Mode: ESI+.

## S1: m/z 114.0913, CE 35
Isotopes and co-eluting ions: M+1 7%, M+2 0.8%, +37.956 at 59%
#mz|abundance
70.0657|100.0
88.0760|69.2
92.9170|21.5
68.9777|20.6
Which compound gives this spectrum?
Composition C6H12NO+; not identified further. Confidence 0.92. RT = 25.9 min.
Structure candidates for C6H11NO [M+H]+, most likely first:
- 2,4,5-trimethyl-2,5-dihydro-1,3-oxazole, CC1=NC(C)OC1C: 0.26
- none of these: 0.74

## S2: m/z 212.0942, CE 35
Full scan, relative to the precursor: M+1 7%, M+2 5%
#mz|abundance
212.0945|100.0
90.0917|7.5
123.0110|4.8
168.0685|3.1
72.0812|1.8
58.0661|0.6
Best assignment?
Composition C7H18NO4S+; not identified further. Confidence 1.00. RT = 26.0 min

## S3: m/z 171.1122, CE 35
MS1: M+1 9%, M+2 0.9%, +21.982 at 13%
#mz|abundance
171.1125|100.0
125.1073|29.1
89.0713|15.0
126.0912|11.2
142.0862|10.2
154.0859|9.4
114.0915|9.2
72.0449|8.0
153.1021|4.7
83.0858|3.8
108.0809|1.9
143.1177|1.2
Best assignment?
Composition C8H15N2O2+; not identified further. Confidence 0.99. RT = 26.1 min.
Structure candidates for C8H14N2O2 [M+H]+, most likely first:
- 1,5-diazecane-2,6-dione, O=C1CCCCNC(=O)CCN1: 0.10
- none of these: 0.90

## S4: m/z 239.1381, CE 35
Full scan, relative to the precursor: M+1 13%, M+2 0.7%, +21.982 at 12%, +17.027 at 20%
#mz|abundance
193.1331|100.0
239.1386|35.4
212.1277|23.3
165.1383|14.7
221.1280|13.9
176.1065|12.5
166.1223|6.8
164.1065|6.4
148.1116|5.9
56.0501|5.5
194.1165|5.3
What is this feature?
Composition C12H19N2O3+; not identified further. Likely class: Carboxylic acids and derivatives. Confidence 0.98. RT = 26.2 min.
Structure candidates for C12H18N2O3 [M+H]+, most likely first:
- O=C(O)C1C2CNCC(C2)C2CCCC(=O)N21: 0.04
- 2-amino-6-(2-formyl-5-methylpyrrol-1-yl)hexanoic acid, Cc1ccc(C=O)n1CCCCC(N)C(=O)O (in silico): 0.04
- O=C(O)C1CC2(CN1)CC1(CCCC1)NC2=O: 0.03
- none of these: 0.89

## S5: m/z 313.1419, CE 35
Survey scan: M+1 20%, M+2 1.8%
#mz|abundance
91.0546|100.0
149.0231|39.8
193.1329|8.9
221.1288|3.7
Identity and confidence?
No annotation. RT = 26.2 min

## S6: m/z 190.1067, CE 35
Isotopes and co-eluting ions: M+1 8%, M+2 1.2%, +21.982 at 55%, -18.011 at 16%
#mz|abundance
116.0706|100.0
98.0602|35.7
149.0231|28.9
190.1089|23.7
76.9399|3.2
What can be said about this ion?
Assigned ions: 116.0706 C5H10NO2+, 98.0602 C5H8NO+. Composition C8H16NO4+; not identified further. Confidence 1.00. RT = 26.2 min

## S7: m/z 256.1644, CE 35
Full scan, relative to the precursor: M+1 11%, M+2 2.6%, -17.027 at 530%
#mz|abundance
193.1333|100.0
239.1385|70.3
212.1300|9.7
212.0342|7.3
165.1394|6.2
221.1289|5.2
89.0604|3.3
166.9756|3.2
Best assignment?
Main product ions: 239.1385 C12H19N2O3+, 221.1289 C12H17N2O2+, 193.1333 C11H17N2O+, 165.1394 C10H17N2+. C12H22N3O3+; most likely C12H18N2O3 as [M+NH4]+. No structure assigned. Confidence 0.94. RT = 26.3 min

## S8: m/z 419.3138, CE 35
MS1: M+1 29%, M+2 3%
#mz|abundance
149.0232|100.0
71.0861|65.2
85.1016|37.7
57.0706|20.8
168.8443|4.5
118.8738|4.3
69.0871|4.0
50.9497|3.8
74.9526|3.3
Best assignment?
Fragments: 149.0232 C8H5O3+, 85.1016 C6H13+, 71.0861 C5H11+. Formula only (level 4): ion C26H43O4+; adduct uncertain. RT = 26.4 min

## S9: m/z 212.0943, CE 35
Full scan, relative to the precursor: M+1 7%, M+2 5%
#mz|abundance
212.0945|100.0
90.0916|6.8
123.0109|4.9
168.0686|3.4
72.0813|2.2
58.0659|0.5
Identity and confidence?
Main product ions: 168.0686 C5H14NO3S+, 123.0109 C3H7O3S+, 90.0916 C4H12NO+, 72.0813 C4H10N+, 58.0659 C3H8N+. Composition C7H18NO4S+; not identified further. Likely class: Organic sulfonic acids and derivatives. Confidence 1.00. RT = 26.4 min

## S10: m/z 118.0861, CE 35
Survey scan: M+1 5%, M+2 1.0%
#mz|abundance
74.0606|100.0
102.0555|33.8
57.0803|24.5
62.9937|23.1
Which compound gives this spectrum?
Composition C5H12NO2+; not identified further. Confidence 0.91. RT = 26.5 min

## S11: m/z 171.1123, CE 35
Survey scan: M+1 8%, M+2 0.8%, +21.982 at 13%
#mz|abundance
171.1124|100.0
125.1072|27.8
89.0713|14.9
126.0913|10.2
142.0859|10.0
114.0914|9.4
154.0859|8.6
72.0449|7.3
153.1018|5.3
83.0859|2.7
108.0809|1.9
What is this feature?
Composition C8H15N2O2+; not identified further. Confidence 0.99. RT = 26.5 min.
Structure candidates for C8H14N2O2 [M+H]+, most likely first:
- 1,5-diazecane-2,6-dione, O=C1CCCCNC(=O)CCN1: 0.10
- none of these: 0.90

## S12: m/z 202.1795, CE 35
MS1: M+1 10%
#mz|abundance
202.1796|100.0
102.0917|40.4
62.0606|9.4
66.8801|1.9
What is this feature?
Peaks explained: 102.0917 C5H12NO+, 62.0606 C2H8NO+. Composition C11H24NO2+; not identified further. Confidence 0.98. RT = 26.5 min.
Structure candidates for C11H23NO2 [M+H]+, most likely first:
- 4-Hydroxy-1-(2-hydroxyethyl)-2,2,6,6-tetramethylpiperidine, CC1(C)CC(O)CC(C)(C)N1CCO: 0.24
- none of these: 0.76

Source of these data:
Organism: Mus musculus
Mass spectrometer: Thermo Q Exactive Orbitrap
Run details: genotype: Akita diabetic dam; treatment: 13C-glucose infusion of dam for 3 hours; time: embryonic day 10; health: diabetic pregnancy (hyperglycemic); material: maternal serum; chromatography: HILIC; SeQuant ZIC-HILIC (150 x 2.1mm,5um)
Title: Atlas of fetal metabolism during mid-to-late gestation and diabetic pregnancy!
